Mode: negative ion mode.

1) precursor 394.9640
138.0182, 100;
153.9955, 53;
110.9894, 38;
152.9876, 35;
122.9893, 32;
154.9619, 19;
306.9857, 17;
57.9743, 17 [CNS-];
276.9866, 16;
259.9838, 15;
83.9899, 15;
56.9792, 13 [C2HS-];
151.9801, 11;
107.9897, 11;
135.9849, 9;
63.0227, 9;
146.9371, 8;
168.9650, 6
Result: Level 3: C14H8N2O8S2 | [M-H]- | O=C(O)c1cc(SSc2ccc([N+](=O)[O-])c(C(=O)O)c2)ccc1[N+](=O)[O-] or isomer. (Benzenoids / Benzene and substituted derivatives).

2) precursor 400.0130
68.9945, 100 [CF3-];
245.0089, 28 [C12H6ClN2O2-];
139.0290, 21;
221.1940, 18;
266.2523, 17;
176.1733, 16;
267.0523, 16;
82.9598, 15 [FO2S-];
77.9642, 15;
71.0724, 13
Result: NS(=O)(=O)c1ccc(-n2nc(C(F)(F)F)cc2-c2ccc(Cl)cc2)cc1; C16H11ClF3N3O2S, [M-H]-. No standard was run. Class: Azoles. Estimated probability 0.94.
Candidates for C16H11ClF3N3O2S [M-H]-, with the chance of each: NS(=O)(=O)c1ccc(-n2nc(C(F)(F)F)cc2-c2ccc(Cl)cc2)cc1 (0.94); none of these (0.06)

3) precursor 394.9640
138.0183, 100;
153.9954, 85;
154.9617, 61;
122.9896, 46;
63.0226, 25;
152.9880, 25;
57.9743, 20 [CNS-];
110.9896, 18;
83.9898, 18;
107.9900, 17;
135.9849, 15;
56.9790, 15 [C2HS-];
259.9844, 15;
151.9798, 14;
108.0202, 10;
102.9472, 10;
276.9871, 8;
146.9369, 4
Result: Level 3: C14H8N2O8S2 | [M-H]- | O=C(O)c1cc(SSc2ccc([N+](=O)[O-])c(C(=O)O)c2)ccc1[N+](=O)[O-] or isomer. Compound class: Benzenoids / Benzene and substituted derivatives.

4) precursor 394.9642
138.0183, 100;
153.9954, 59;
152.9877, 37;
110.9896, 36;
122.9896, 32;
154.9619, 22;
276.9867, 21;
306.9846, 20;
259.9839, 17;
57.9743, 17 [CNS-];
151.9797, 15;
83.9899, 14;
56.9790, 13 [C2HS-];
107.9901, 11;
135.9846, 9;
146.9368, 9;
168.9649, 7;
63.0225, 7;
260.9914, 7
Result: Level 3: C14H8N2O8S2 | [M-H]- | O=[N+]([O-])c1ccc(SSc2ccc([N+](=O)[O-])c(C(=O)O)c2)cc1C(=O)O or isomer. Compound class: Benzenoids / Benzene and substituted derivatives.

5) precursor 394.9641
138.0182, 100;
153.9955, 98;
122.9895, 57;
154.9618, 52;
152.9874, 28;
107.9898, 25;
110.9896, 24;
57.9744, 23 [CNS-];
83.9900, 23;
63.0227, 21;
56.9792, 21 [C2HS-];
216.0575, 18;
259.9843, 18;
135.9845, 17;
151.9797, 12;
108.0200, 11;
276.9864, 10;
102.9469, 10;
146.9368, 5;
123.9970, 5;
124.9926, 5;
229.9849, 4
Result: [M-H]- of C14H8N2O8S2; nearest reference O=C(O)c1cc(SSc2ccc([N+](=O)[O-])c(C(=O)O)c2)ccc1[N+](=O)[O-], or a close isomer. Class: Benzenoids / Benzene and substituted derivatives.

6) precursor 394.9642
153.9956, 100;
154.9617, 68;
63.0227, 50;
123.9975, 46;
138.0185, 39;
108.0201, 31;
122.9896, 31;
56.9791, 31 [C2HS-];
126.9666, 28;
57.9744, 18 [CNS-];
216.0677, 17;
83.9900, 17;
107.9900, 17;
94.9946, 16;
106.9949, 11;
259.9847, 10;
229.9857, 7;
102.9470, 6;
76.0178, 5;
139.9750, 5;
135.9846, 5;
201.9904, 5
Result: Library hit: O=C(O)c1cc(SSc2ccc([N+](=O)[O-])c(C(=O)O)c2)ccc1[N+](=O)[O-]; C14H8N2O8S2; [M-H]-. Belongs to Benzenoids / Benzene and substituted derivatives.

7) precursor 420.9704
79.9557, 100;
126.9939, 46 [C6H4ClO-];
221.1903, 32;
206.1205, 31;
220.1558, 29
Result: C19H11Cl2O5S-; most likely C19H12Cl2O5S as [M-H]-. No structure assigned. Class: Benzofurans. Estimated probability 0.91.
Candidates for C19H12Cl2O5S [M-H]-, with the chance of each: Chlorophenol red, O=S1(=O)OC(c2ccc(O)c(Cl)c2)(c2ccc(O)c(Cl)c2)c2ccccc21 (0.41); O=C1C=CC(=C(c2ccc(O)c(Cl)c2)c2ccccc2S(=O)(=O)O)C=C1Cl (0.29); O=S1(=O)OC(c2ccc(O)cc2Cl)(c2ccc(O)cc2Cl)c2ccccc21 (0.04); none of these (0.26)

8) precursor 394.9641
153.9955, 100;
154.9616, 66;
63.0227, 43;
123.9974, 41;
138.0185, 36;
108.0201, 33;
126.9668, 28;
56.9790, 25 [C2HS-];
57.9744, 21 [CNS-];
122.9894, 21;
216.0677, 18;
83.9895, 15;
107.9897, 13;
94.9944, 13;
106.9945, 11;
76.0179, 9;
229.9856, 6;
135.9845, 6;
201.9894, 6;
139.9744, 5
Result: C14H8N2O8S2, [M-H]-, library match (level 2). SMILES O=C(O)c1cc(SSc2ccc([N+](=O)[O-])c(C(=O)O)c2)ccc1[N+](=O)[O-]. Belongs to Benzenoids / Benzene and substituted derivatives.
